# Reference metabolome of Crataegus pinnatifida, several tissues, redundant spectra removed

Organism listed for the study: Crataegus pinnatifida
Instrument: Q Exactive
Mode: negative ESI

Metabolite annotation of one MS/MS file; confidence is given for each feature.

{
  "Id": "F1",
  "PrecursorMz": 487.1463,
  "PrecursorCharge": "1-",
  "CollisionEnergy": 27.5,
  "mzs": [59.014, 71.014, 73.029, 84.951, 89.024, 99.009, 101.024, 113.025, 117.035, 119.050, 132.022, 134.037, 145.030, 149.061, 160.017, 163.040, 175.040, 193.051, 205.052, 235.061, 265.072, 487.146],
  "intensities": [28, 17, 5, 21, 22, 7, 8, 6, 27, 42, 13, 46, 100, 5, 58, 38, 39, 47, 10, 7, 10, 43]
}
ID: C21H27O13-; most likely C21H28O13 as [M-H]-. No structure assigned. Class: Cinnamic acids and derivatives. (p = 0.99).
Fragment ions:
487.146: C21H27O13- (precursor)
265.072: C13H13O6-
235.061: C12H11O5-
193.051: C10H9O4-
175.040: C10H7O3-
163.040: C9H7O3-
149.061: C9H9O2-
145.030: C9H5O2-
134.037: C8H6O2-•
119.050: C8H7O-
117.035: C8H5O-
113.025: C5H5O3-
101.024: C4H5O3-
99.009: C4H3O3-
89.024: C3H5O3-
73.029: C3H5O2-
71.014: C3H3O2-
59.014: C2H3O2-

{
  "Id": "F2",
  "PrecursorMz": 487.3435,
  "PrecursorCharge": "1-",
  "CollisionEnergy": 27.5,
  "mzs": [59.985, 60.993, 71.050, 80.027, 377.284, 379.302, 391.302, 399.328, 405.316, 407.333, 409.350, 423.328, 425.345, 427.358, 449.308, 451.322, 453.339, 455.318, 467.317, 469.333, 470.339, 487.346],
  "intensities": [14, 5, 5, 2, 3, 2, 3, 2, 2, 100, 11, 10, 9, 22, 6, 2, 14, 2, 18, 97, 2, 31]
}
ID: Composition C30H47O5-; not identified further. Class: Prenol lipids. (p = 1.00).
Fragment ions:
487.346: C30H47O5- (precursor)
469.333: C30H45O4- loss of H2O
423.328: C29H43O2- loss of CH2O2 + H2O
407.333: C29H43O- loss of CH4O4
71.050: C4H7O-
60.993: CHO3-

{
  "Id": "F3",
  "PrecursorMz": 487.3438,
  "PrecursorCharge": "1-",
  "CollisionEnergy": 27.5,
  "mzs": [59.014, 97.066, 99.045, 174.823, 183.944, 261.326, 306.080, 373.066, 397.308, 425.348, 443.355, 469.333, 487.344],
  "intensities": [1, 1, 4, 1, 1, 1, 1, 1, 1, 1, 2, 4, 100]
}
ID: Composition C30H47O5-; not identified further. Class: Prenol lipids. (p = 0.97).
Fragment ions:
487.344: C30H47O5- (precursor)
469.333: C30H45O4- loss of H2O
443.355: C29H47O3- loss of CO2
99.045: C5H7O2-
97.066: C6H9O-
59.014: C2H3O2-

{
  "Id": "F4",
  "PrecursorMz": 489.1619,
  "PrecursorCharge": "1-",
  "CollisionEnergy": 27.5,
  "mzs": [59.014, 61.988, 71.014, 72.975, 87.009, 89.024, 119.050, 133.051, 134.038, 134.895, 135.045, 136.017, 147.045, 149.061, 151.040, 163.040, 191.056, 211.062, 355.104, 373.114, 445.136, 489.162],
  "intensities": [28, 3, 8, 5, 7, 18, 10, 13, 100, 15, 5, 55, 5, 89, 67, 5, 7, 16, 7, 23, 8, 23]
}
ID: C21H29O13-; most likely C21H30O13 as [M-H]-. No structure assigned. (p = 0.99).
Fragment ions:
489.162: C21H29O13- (precursor)
445.136: C19H25O12- loss of C2H4O
373.114: C16H21O10-
355.104: C16H19O9-
211.062: C10H11O5-
191.056: C7H11O6-
163.040: C9H7O3-
151.040: C8H7O3-
149.061: C9H9O2-
147.045: C9H7O2-
136.017: C7H4O3-•
135.045: C8H7O2-
134.038: C8H6O2-•
133.051: C5H9O4-
119.050: C8H7O-
89.024: C3H5O3-
87.009: C3H3O3-
71.014: C3H3O2-
59.014: C2H3O2-

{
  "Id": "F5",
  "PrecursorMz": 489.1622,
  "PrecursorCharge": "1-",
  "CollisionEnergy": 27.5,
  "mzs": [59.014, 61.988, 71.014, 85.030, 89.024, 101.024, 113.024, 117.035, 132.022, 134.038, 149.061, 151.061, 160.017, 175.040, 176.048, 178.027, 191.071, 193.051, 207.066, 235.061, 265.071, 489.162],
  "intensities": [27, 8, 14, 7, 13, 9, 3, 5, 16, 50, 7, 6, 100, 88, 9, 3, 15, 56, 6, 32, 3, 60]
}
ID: C21H29O13-; most likely C21H30O13 as [M-H]-. No structure assigned. Class: Fatty Acyls. (p = 1.00).
Chance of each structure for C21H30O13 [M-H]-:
COc1cc(C=CC(=O)OCC2OC(OCC(O)C(O)C(O)CO)C(O)C(O)C2O)ccc1O (in silico), p=0.11
something else, p=0.89
Fragment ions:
489.162: C21H29O13- (precursor)
235.061: C12H11O5-
207.066: C11H11O4-
193.051: C10H9O4-
191.071: C11H11O3-
175.040: C10H7O3-
151.061: C5H11O5-
149.061: C9H9O2-
134.038: C8H6O2-•
117.035: C8H5O-
101.024: C4H5O3-
89.024: C3H5O3-
85.030: C4H5O2-
71.014: C3H3O2-
59.014: C2H3O2-

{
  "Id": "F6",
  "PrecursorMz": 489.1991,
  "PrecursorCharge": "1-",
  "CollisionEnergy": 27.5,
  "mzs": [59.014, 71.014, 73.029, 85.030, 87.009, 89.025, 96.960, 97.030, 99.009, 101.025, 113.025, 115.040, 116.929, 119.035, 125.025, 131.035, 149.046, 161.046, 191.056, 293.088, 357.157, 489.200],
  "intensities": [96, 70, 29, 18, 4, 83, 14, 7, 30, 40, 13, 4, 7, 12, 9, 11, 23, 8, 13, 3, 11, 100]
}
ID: Level 3: related to the [M-H]- ion of osmanthuside H, OCC1(O)COC(OCC2OC(OCCc3ccc(O)cc3)C(O)C(O)C2O)C1O, with +C3H6O (+58.0419 Da). That gives C22H34O12 ([M-H]-). The scaffold is a hypothesis.
Fragment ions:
489.200: C22H33O12- (precursor)
357.157: C17H25O8-
191.056: C7H11O6-
161.046: C6H9O5-
149.046: C5H9O5-
131.035: C5H7O4-
125.025: C6H5O3-
119.035: C4H7O4-
113.025: C5H5O3-
101.025: C4H5O3-
99.009: C4H3O3-
97.030: C5H5O2-
89.025: C3H5O3-
87.009: C3H3O3-
85.030: C4H5O2-
73.029: C3H5O2-
71.014: C3H3O2-
59.014: C2H3O2-

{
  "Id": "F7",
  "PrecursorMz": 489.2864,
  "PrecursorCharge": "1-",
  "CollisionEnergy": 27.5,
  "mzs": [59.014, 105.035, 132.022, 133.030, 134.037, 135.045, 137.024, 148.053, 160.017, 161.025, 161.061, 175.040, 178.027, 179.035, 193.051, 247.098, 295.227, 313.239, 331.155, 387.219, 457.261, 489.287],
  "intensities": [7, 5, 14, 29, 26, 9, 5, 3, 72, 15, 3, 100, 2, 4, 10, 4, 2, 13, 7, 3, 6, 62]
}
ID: C28H41O7-; most likely C28H42O7 as [M-H]-. No structure assigned. Class: Cinnamic acids and derivatives. (p = 0.98).
Chance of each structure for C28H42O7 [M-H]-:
COc1cc(C=CC(=O)OCCCCCCCCC2OC2CCCCCCCC(=O)O)ccc1O (in silico), p=0.14
something else, p=0.86
Fragment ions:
489.287: C28H41O7- (precursor)
457.261: C27H37O6- loss of CH4O
331.155: C19H23O5-
313.239: C18H33O4-
247.098: C14H15O4-
193.051: C10H9O4-
179.035: C9H7O4-
175.040: C10H7O3-
161.025: C9H5O3-
137.024: C7H5O3-
135.045: C8H7O2-
134.037: C8H6O2-•
133.030: C8H5O2-
105.035: C7H5O-
59.014: C2H3O2-

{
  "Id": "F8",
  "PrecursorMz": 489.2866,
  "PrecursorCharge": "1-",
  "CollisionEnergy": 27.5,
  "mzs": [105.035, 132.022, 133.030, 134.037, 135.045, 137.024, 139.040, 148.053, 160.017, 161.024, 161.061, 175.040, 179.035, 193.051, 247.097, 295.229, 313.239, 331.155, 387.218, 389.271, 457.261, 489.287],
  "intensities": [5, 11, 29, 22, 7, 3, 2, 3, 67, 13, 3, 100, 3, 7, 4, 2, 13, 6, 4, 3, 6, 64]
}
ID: C28H41O7-; most likely C28H42O7 as [M-H]-. No structure assigned. Class: Cinnamic acids and derivatives. (p = 0.98).
Chance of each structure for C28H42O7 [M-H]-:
COc1cc(C=CC(=O)OCCCCCCCCC2OC2CCCCCCCC(=O)O)ccc1O (in silico), p=0.14
something else, p=0.86
Fragment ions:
489.287: C28H41O7- (precursor)
457.261: C27H37O6- loss of CH4O
387.218: C23H31O5-
331.155: C19H23O5-
313.239: C18H33O4-
193.051: C10H9O4-
175.040: C10H7O3-
161.024: C9H5O3-
135.045: C8H7O2-
134.037: C8H6O2-•
133.030: C8H5O2-
105.035: C7H5O-

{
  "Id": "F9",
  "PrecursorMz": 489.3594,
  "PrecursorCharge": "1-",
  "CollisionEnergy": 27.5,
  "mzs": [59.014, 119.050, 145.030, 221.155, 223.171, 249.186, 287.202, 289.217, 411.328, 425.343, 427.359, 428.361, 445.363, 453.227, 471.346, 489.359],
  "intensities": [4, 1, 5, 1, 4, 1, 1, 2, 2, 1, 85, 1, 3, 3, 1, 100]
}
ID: C30H49O5-; most likely C30H50O5 as [M-H]-. No structure assigned. (p = 0.97).
Fragment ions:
489.359: C30H49O5- (precursor)
427.359: C29H47O2- loss of CH2O3
223.171: C14H23O2-
145.030: C9H5O2-
59.014: C2H3O2-

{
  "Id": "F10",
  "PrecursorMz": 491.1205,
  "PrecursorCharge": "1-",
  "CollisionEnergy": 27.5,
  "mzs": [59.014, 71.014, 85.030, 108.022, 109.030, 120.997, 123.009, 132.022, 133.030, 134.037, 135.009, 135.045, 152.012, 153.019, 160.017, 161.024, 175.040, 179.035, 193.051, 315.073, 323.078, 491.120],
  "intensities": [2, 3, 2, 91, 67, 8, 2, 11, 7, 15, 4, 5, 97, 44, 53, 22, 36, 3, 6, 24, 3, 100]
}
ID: Composition C23H23O12-; not identified further. Class: Organooxygen compounds. (p = 1.00).
Fragment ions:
491.120: C23H23O12- (precursor)
315.073: C13H15O9-
193.051: C10H9O4-
175.040: C10H7O3-
161.024: C9H5O3-
153.019: C7H5O4-
152.012: C7H4O4-•
135.045: C8H7O2-
134.037: C8H6O2-•
133.030: C8H5O2-
109.030: C6H5O2-
108.022: C6H4O2-•

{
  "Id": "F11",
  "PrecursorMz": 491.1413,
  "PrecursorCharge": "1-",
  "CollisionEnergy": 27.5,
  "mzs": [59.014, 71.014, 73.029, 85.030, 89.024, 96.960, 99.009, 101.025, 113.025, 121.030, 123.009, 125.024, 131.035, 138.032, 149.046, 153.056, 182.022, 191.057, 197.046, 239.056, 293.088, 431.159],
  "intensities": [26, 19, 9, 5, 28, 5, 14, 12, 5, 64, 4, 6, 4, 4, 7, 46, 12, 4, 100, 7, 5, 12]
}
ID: C20H27O14-; most likely C20H28O14 as [M-H]-. No structure assigned. Class: Tannins. (p = 0.99).
Chance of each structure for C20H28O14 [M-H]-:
COc1cc(C(=O)OC2OC(COC3OCC(O)(CO)C3O)C(O)C(O)C2O)cc(OC)c1O (in silico), p=0.13
COc1cc(C(=O)OC2OC(CO)C(O)C(O)C2OC2OCC(O)(CO)C2O)cc(OC)c1O (in silico), p=0.07
something else, p=0.80
Fragment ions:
293.088: C11H17O9-
239.056: C11H11O6-
197.046: C9H9O5-
191.057: C7H11O6-
182.022: C8H6O5-•
153.056: C8H9O3-
149.046: C5H9O5-
131.035: C5H7O4-
125.024: C6H5O3-
121.030: C7H5O2-
113.025: C5H5O3-
101.025: C4H5O3-
99.009: C4H3O3-
89.024: C3H5O3-
85.030: C4H5O2-
73.029: C3H5O2-
71.014: C3H3O2-
59.014: C2H3O2-

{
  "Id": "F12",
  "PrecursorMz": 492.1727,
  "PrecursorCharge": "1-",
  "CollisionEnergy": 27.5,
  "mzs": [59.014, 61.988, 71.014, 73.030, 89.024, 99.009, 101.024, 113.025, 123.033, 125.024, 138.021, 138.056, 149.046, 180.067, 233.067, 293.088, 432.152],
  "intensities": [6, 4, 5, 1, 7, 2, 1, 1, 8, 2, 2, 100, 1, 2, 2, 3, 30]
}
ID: C20H30NO13-; most likely C18H27NO11 as [M+CH3COO]-. No structure assigned. (p = 0.94).
Fragment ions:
432.152: C18H26NO11- loss of C2H4O2
138.056: C7H8NO2-
89.024: C3H5O3-
71.014: C3H3O2-
59.014: C2H3O2-

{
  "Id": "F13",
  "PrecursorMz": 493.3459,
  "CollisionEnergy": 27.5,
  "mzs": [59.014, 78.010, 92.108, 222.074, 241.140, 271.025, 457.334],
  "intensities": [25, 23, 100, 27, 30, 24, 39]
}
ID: Not annotated.

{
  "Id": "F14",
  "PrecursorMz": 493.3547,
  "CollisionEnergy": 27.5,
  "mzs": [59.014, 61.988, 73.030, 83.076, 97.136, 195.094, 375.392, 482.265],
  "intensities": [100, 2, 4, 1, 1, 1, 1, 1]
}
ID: Unknown.

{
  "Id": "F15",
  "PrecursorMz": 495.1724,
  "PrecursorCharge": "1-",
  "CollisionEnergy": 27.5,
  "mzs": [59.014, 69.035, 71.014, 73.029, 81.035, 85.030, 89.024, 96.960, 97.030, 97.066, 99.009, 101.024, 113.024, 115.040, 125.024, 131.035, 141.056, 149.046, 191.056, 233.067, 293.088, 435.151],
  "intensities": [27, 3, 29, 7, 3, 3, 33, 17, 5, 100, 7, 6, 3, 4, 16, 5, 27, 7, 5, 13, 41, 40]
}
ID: Composition C20H31O14-; not identified further. (p = 0.90).
Fragment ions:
435.151: C18H27O12- loss of C2H4O2
293.088: C11H17O9-
233.067: C9H13O7-
191.056: C7H11O6-
149.046: C5H9O5-
141.056: C7H9O3-
131.035: C5H7O4-
125.024: C6H5O3-
101.024: C4H5O3-
99.009: C4H3O3-
97.066: C6H9O-
97.030: C5H5O2-
89.024: C3H5O3-
73.029: C3H5O2-
71.014: C3H3O2-
59.014: C2H3O2-

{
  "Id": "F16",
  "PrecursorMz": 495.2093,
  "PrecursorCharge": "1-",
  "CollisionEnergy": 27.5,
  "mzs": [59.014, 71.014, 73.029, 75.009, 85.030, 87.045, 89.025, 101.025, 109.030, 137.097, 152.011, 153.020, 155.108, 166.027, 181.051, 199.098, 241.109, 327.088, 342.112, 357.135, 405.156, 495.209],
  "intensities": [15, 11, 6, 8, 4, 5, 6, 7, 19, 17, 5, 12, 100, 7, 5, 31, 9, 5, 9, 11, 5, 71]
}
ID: C21H35O13-; most likely C21H36O13 as [M-H]-. No structure assigned. (p = 0.94).
Fragment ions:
495.209: C21H35O13- (precursor)
405.156: C21H25O8- loss of H10O5
241.109: C12H17O5-
199.098: C10H15O4-
181.051: C9H9O4-
155.108: C9H15O2-
153.020: C7H5O4-
137.097: C9H13O-
109.030: C6H5O2-
101.025: C4H5O3-
89.025: C3H5O3-
87.045: C4H7O2-
85.030: C4H5O2-
75.009: C2H3O3-
73.029: C3H5O2-
71.014: C3H3O2-
59.014: C2H3O2-

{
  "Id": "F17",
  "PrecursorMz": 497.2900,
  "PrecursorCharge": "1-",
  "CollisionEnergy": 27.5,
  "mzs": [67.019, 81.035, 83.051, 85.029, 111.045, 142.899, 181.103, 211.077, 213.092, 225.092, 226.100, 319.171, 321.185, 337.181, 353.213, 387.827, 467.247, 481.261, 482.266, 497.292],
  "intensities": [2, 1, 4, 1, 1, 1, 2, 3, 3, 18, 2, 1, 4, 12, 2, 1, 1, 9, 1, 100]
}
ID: C30H41O6-; most likely C30H42O6 as [M-H]-. No structure assigned. (p = 0.99).
Fragment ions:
497.292: C30H41O6- (precursor)
481.261: C29H37O6- loss of CH4
353.213: C23H29O3-
337.181: C22H25O3-
226.100: C15H14O2-•
225.092: C15H13O2-
213.092: C14H13O2-
211.077: C14H11O2-
181.103: C14H13-
111.045: C6H7O2-
85.029: C4H5O2-
83.051: C5H7O-
67.019: C4H3O-

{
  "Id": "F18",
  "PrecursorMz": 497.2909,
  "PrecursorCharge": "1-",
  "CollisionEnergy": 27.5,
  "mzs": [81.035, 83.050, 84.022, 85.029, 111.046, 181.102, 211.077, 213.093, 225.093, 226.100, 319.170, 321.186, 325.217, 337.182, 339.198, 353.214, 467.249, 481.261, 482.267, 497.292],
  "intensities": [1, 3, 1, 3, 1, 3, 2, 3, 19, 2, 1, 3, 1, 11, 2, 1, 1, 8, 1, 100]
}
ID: C30H41O6-; most likely C30H42O6 as [M-H]-. No structure assigned. (p = 0.99).
Fragment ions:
497.292: C30H41O6- (precursor)
481.261: C29H37O6- loss of CH4
339.198: C22H27O3-
337.182: C22H25O3-
321.186: C22H25O2-
226.100: C15H14O2-•
225.093: C15H13O2-
213.093: C14H13O2-
211.077: C14H11O2-
181.102: C14H13-
85.029: C4H5O2-
83.050: C5H7O-

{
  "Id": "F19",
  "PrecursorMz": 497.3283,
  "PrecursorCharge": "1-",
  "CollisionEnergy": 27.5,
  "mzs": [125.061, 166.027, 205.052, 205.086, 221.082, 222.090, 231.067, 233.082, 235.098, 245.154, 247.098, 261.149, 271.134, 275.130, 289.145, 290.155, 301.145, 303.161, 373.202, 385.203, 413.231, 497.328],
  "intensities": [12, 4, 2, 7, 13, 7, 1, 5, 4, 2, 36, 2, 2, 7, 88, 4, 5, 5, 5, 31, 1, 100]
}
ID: C31H45O5-; most likely C31H46O5 as [M-H]-. No structure assigned. (p = 0.99).
Fragment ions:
497.328: C31H45O5- (precursor)
385.203: C23H29O5-
373.202: C22H29O5-
303.161: C18H23O4-
301.145: C18H21O4-
289.145: C17H21O4-
247.098: C14H15O4-
235.098: C13H15O4-
233.082: C13H13O4-
221.082: C12H13O4-
125.061: C7H9O2-

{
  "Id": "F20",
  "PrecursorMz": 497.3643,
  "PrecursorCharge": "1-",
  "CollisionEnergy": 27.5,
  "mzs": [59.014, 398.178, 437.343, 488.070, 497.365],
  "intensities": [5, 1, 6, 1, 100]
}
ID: Composition C32H49O4-; not identified further. (p = 1.00).
Fragment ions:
497.365: C32H49O4- (precursor)
437.343: C30H45O2- loss of C2H4O2
59.014: C2H3O2-

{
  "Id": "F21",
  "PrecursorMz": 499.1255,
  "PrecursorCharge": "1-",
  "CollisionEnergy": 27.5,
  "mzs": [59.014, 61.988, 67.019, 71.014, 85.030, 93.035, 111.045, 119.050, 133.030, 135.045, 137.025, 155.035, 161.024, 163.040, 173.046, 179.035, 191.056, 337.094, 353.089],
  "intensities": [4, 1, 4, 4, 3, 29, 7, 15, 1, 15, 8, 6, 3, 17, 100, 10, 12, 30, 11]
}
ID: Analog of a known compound (COc1ccc(C=CC(=O)OC2C(O)CC(O)(C(=O)O)CC2OC(=O)C=Cc2ccc(O)c(O)c2)cc1O); mass difference -30.0106, -CH2O. That gives C25H24O11 ([M-H]-). The formula is firmer than the structure.
Fragment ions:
353.089: C16H17O9-
337.094: C16H17O8-
191.056: C7H11O6-
179.035: C9H7O4-
173.046: C7H9O5-
163.040: C9H7O3-
161.024: C9H5O3-
155.035: C7H7O4-
137.025: C7H5O3-
135.045: C8H7O2-
133.030: C8H5O2-
119.050: C8H7O-
111.045: C6H7O2-
93.035: C6H5O-
71.014: C3H3O2-
67.019: C4H3O-
59.014: C2H3O2-

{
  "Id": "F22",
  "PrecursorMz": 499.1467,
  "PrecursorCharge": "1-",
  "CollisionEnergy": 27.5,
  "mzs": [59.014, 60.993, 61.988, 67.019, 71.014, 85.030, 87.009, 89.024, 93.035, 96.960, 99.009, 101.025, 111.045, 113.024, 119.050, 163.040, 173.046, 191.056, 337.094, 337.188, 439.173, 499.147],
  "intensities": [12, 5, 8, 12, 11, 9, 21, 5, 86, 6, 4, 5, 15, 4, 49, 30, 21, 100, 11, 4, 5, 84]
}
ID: C22H27O13-; most likely C22H28O13 as [M-H]-. No structure assigned. (p = 0.99).
Fragment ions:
499.147: C22H27O13- (precursor)
191.056: C7H11O6-
173.046: C7H9O5-
163.040: C9H7O3-
119.050: C8H7O-
111.045: C6H7O2-
101.025: C4H5O3-
93.035: C6H5O-
89.024: C3H5O3-
87.009: C3H3O3-
85.030: C4H5O2-
71.014: C3H3O2-
67.019: C4H3O-
60.993: CHO3-
59.014: C2H3O2-

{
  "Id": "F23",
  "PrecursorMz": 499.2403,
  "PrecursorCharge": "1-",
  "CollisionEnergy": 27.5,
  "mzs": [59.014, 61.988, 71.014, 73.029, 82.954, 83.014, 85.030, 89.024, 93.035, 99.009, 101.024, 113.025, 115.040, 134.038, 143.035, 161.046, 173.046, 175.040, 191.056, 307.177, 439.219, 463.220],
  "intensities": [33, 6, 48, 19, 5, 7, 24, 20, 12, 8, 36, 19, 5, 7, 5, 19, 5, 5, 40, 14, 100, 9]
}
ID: C21H39O13-; most likely C19H36O11 as [M+CH3COO]-. No structure assigned. Class: Fatty Acyls. (p = 0.90).
Fragment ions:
463.220: C21H35O11- loss of 2 H2O
439.219: C19H35O11- loss of C2H4O2
307.177: C14H27O7-
191.056: C7H11O6-
175.040: C10H7O3-
173.046: C7H9O5-
161.046: C6H9O5-
143.035: C6H7O4-
115.040: C5H7O3-
113.025: C5H5O3-
101.024: C4H5O3-
99.009: C4H3O3-
93.035: C6H5O-
89.024: C3H5O3-
85.030: C4H5O2-
83.014: C4H3O2-
73.029: C3H5O2-
71.014: C3H3O2-
59.014: C2H3O2-

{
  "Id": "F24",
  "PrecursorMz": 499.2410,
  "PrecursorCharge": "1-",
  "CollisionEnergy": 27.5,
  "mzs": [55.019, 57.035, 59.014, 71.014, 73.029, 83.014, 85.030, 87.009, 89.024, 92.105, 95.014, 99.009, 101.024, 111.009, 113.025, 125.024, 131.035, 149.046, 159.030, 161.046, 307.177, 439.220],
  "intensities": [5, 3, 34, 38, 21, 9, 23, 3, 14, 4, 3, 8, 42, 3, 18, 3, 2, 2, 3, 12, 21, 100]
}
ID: C21H39O13-; most likely C19H36O11 as [M+CH3COO]-. No structure assigned. Class: Fatty Acyls. (p = 0.92).
Fragment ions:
439.220: C19H35O11- loss of C2H4O2
307.177: C14H27O7-
161.046: C6H9O5-
113.025: C5H5O3-
101.024: C4H5O3-
99.009: C4H3O3-
89.024: C3H5O3-
85.030: C4H5O2-
83.014: C4H3O2-
73.029: C3H5O2-
71.014: C3H3O2-
59.014: C2H3O2-
55.019: C3H3O-

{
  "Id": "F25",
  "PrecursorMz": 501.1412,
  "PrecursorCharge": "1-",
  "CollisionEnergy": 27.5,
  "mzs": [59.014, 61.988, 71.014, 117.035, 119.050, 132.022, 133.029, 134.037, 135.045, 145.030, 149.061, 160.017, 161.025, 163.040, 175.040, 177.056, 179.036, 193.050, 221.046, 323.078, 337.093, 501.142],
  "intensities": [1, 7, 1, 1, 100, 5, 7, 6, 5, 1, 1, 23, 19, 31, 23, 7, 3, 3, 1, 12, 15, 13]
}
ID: C25H25O11-; most likely C25H26O11 as [M-H]-. No structure assigned. (p = 1.00).
Fragment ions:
501.142: C25H25O11- (precursor)
337.093: C16H17O8-
323.078: C15H15O8-
177.056: C10H9O3-
175.040: C10H7O3-
163.040: C9H7O3-
161.025: C9H5O3-
135.045: C8H7O2-
133.029: C8H5O2-
119.050: C8H7O-
